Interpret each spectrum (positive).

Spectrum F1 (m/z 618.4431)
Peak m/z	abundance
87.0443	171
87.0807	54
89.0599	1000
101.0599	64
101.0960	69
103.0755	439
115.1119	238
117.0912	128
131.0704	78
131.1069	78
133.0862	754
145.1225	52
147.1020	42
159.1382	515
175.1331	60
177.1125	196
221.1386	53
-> Likely formula C29H60O12 ([M+NH4]+, ion C29H64NO12+). Likely class: Organooxygen compounds. Retention time: 8.2 min.
Peak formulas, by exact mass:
87.0443: C4H7O2+
87.0807: C5H11O+
89.0599: C4H9O2+
101.0599: C5H9O2+
101.0960: C6H13O+
103.0755: C5H11O2+
115.1119: C7H15O+
117.0912: C6H13O2+
131.0704: C6H11O3+
131.1069: C7H15O2+
145.1225: C8H17O2+
147.1020: C7H15O3+
159.1382: C9H19O2+
175.1331: C9H19O3+
177.1125: C8H17O4+
221.1386: C10H21O5+

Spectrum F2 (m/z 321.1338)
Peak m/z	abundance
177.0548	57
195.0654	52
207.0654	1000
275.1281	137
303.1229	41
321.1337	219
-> [M+H]+, C17H20O6, COc1c(C)c2c(c(O)c1CC=C(C)CCC(=O)O)C(=O)OC2, mycophenolic acid [level 2] Isomers are not excluded. Compound class: Isocoumarans. Retention time: 8.2 min.
Peak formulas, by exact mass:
177.0548: C10H9O3+
195.0654: C10H11O4+ (piece *c1c(O)c2c(c(C)c1OC)COC2=O)
207.0654: C11H11O4+ (piece *Cc1c(O)c2c(c(C)c1OC)COC2=O)
275.1281: C16H19O4+ loss of CH2O2
303.1229: C17H19O5+ loss of H2O
321.1337: C17H21O6+ precursor

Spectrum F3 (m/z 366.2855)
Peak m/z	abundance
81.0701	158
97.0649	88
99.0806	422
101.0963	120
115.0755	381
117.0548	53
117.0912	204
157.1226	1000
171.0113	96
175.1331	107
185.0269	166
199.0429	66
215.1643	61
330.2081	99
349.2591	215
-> Likely formula C18H36O6 ([M+NH4]+, ion C18H40NO6+). Retention time: 8.2 min.
Peak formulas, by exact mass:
81.0701: C6H9+
97.0649: C6H9O+
99.0806: C6H11O+
101.0963: C6H13O+
115.0755: C6H11O2+
117.0548: C5H9O3+
117.0912: C6H13O2+
157.1226: C9H17O2+
175.1331: C9H19O3+
349.2591: C18H37O6+ loss of NH3

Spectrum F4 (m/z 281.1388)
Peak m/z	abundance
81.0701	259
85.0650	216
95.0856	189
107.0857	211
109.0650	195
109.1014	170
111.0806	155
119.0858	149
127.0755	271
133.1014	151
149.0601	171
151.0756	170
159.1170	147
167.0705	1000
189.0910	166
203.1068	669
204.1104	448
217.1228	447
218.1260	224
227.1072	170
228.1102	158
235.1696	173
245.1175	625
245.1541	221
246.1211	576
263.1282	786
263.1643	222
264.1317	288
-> Composition C15H21O5+; not identified further. Retention time: 8.1 min.
Peak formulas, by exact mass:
81.0701: C6H9+
85.0650: C5H9O+
95.0856: C7H11+
107.0857: C8H11+
109.0650: C7H9O+
109.1014: C8H13+
111.0806: C7H11O+
119.0858: C9H11+
127.0755: C7H11O2+
149.0601: C9H9O2+
151.0756: C9H11O2+
159.1170: C12H15+
167.0705: C9H11O3+
189.0910: C12H13O2+ loss of C3H8O3
203.1068: C13H15O2+ loss of C2H6O3
217.1228: C14H17O2+ loss of CH2O2 + H2O
227.1072: C15H15O2+ loss of 3 H2O
245.1175: C15H17O3+ loss of 2 H2O
263.1282: C15H19O4+ loss of H2O
Ranked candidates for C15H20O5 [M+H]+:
C=C1C(=O)OC2C1CCC(C)C1(CCC(=O)O1)C2(C)O (31%)
C=C1CC2OC(=O)C(=C)C2C(O)C(O)C2(C)CCC1O2 (5%)
not listed (64%)

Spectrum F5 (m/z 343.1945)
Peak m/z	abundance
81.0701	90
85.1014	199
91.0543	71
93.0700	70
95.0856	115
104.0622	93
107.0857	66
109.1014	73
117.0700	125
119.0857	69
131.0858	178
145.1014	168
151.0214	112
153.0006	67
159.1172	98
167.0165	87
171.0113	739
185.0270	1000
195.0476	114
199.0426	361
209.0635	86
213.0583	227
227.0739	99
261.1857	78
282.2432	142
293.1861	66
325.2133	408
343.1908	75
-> Likely formula C18H30O4S ([M+H]+, ion C18H31O4S+). Retention time: 8.3 min.
Peak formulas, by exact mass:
81.0701: C6H9+
85.1014: C6H13+
91.0543: C7H7+
93.0700: C7H9+
95.0856: C7H11+
107.0857: C8H11+
109.1014: C8H13+
117.0700: C9H9+
119.0857: C9H11+
131.0858: C10H11+
145.1014: C11H13+
151.0214: C8H7OS+
153.0006: C7H5O2S+
159.1172: C12H15+
167.0165: C8H7O2S+
171.0113: C7H7O3S+
185.0270: C8H9O3S+
199.0426: C9H11O3S+
213.0583: C10H13O3S+
227.0739: C11H15O3S+
261.1857: C17H25O2+ loss of CH6O2S
343.1908: C18H31O4S+ precursor
Ranked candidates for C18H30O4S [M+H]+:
O=S(=O)(O)c1ccc(CCCCCCCCCCCCO)cc1 (in silico) (13%)
not listed (87%)

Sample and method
Source given for the study: environmental samples
Instrument: Q Exactive
Sample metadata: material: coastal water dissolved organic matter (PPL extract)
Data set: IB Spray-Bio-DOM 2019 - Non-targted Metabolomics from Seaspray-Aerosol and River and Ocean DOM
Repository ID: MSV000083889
